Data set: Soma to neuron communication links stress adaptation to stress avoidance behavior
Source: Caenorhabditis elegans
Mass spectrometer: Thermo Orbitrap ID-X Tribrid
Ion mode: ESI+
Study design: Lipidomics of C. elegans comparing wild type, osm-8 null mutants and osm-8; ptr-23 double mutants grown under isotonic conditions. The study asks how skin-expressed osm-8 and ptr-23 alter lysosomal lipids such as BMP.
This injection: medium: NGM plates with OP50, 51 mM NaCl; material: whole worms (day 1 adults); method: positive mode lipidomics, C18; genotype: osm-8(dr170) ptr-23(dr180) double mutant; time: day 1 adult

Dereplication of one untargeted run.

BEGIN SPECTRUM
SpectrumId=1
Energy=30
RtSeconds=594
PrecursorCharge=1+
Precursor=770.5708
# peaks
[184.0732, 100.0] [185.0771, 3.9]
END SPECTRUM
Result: Composition C43H81NO8P+; not identified further. Likely class: Glycerophospholipids.
Peaks:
184.0732 C5H15NO4P+

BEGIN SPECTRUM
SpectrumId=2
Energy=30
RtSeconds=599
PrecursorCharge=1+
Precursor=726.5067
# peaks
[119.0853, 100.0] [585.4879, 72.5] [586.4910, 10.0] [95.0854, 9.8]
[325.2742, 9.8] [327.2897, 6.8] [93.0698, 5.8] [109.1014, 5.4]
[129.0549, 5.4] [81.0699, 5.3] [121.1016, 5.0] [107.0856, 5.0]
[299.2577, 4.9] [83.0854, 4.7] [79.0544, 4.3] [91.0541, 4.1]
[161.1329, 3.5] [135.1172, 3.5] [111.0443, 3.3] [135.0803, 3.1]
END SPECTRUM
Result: phosphatidylethanolamine; PE 35:4; C40H72NO8P; [M+H]+. Only the total of carbons and double bonds is known.
Peaks:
79.0544 C6H7+
81.0699 C6H9+
83.0854 C6H11+
91.0541 C7H7+
93.0698 C7H9+
95.0854 C7H11+
107.0856 C8H11+
109.1014 C8H13+
119.0853 C9H11+
121.1016 C9H13+
129.0549 C6H9O3+
299.2577 C18H35O3+
327.2897 C20H39O3+
585.4879 C38H65O4+

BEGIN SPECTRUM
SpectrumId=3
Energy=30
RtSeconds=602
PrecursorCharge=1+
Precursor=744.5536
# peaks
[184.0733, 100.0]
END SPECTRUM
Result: C41H79NO8P+; most likely C41H78NO8P as [M+H]+. No structure assigned. Likely class: Glycerophospholipids.
Peaks:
184.0733 C5H15NO4P+

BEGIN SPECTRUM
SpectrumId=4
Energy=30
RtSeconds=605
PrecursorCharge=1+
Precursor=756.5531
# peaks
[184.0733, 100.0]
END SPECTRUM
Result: C42H79NO8P+; most likely C42H78NO8P as [M+H]+. No structure assigned. Likely class: Glycerophospholipids.
Peaks:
184.0733 C5H15NO4P+

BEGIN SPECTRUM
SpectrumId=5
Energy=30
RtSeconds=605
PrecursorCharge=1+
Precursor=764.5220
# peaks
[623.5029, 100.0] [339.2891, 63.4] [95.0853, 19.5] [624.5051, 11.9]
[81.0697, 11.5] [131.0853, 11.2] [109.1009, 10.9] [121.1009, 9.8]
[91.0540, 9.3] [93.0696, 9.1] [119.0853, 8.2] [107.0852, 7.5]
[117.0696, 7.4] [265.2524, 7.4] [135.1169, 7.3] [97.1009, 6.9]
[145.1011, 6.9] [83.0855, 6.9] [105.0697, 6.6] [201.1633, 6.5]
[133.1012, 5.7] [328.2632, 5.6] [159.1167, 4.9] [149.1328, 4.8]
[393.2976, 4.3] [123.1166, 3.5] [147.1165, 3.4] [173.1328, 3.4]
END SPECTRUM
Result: Lipid: PE 38:6 (C43H74NO8P, [M+H]+). Only the total of carbons and double bonds is known.
Peaks:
81.0697 C6H9+
83.0855 C6H11+
91.0540 C7H7+
93.0696 C7H9+
95.0853 C7H11+
97.1009 C7H13+
105.0697 C8H9+
107.0852 C8H11+
109.1009 C8H13+
117.0696 C9H9+
119.0853 C9H11+
121.1009 C9H13+
131.0853 C10H11+
133.1012 C10H13+
135.1169 C10H15+
145.1011 C11H13+
149.1328 C11H17+
159.1167 C12H15+
201.1633 C15H21+
265.2524 C18H33O+
328.2632 C22H34NO+
339.2891 C21H39O3+
623.5029 C41H67O4+

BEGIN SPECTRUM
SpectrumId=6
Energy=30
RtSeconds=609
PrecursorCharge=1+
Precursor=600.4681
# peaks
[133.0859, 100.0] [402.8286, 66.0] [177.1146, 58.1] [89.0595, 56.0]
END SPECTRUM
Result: Composition C30H66NO10+; not identified further.
Peaks:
89.0595 C4H9O2+
133.0859 C6H13O3+
177.1146 C11H15NO+•

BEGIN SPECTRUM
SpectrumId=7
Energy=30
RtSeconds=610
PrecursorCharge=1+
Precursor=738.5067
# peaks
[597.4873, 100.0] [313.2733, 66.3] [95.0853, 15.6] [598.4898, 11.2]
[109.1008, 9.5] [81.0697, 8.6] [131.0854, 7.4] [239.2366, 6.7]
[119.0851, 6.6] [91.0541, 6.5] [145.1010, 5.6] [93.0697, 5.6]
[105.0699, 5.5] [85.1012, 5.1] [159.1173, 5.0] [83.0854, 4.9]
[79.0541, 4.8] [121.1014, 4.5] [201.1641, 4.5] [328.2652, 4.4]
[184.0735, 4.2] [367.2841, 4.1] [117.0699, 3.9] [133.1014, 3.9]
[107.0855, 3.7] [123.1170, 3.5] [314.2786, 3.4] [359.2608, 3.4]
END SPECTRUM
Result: Level 3: PE 36:5 | C41H72NO8P | [M+H]+. Only the total of carbons and double bonds is known.
Peaks:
79.0541 C6H7+
81.0697 C6H9+
83.0854 C6H11+
85.1012 C6H13+
91.0541 C7H7+
93.0697 C7H9+
95.0853 C7H11+
105.0699 C8H9+
109.1008 C8H13+
119.0851 C9H11+
121.1014 C9H13+
131.0854 C10H11+
145.1010 C11H13+
159.1173 C12H15+
201.1641 C15H21+
239.2366 C16H31O+
313.2733 C19H37O3+
367.2841 C22H39O4+
597.4873 C39H65O4+

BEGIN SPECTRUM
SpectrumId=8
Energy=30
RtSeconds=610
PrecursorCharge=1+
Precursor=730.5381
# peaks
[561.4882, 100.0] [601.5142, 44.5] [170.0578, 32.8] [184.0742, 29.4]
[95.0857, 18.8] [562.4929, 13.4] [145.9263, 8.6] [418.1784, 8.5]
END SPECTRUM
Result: C40H77NO8P+; most likely C40H76NO8P as [M+H]+. No structure assigned. Likely class: Glycerophospholipids.
Peaks:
95.0857 C7H11+
170.0578 C4H13NO4P+
561.4882 C36H65O4+
Chance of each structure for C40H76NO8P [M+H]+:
29% PE-NMe2(18:2(9Z,12Z)/15:0), CCCCCC=CCC=CCCCCCCCC(=O)OCC(COP(=O)(O)OCCN(C)C)OC(=O)CCCCCCCCCCCCCC
27% PE-NMe2(15:0/18:2(9Z,12Z)), CCCCCC=CCC=CCCCCCCCC(=O)OC(COC(=O)CCCCCCCCCCCCCC)COP(=O)(O)OCCN(C)C
44% other
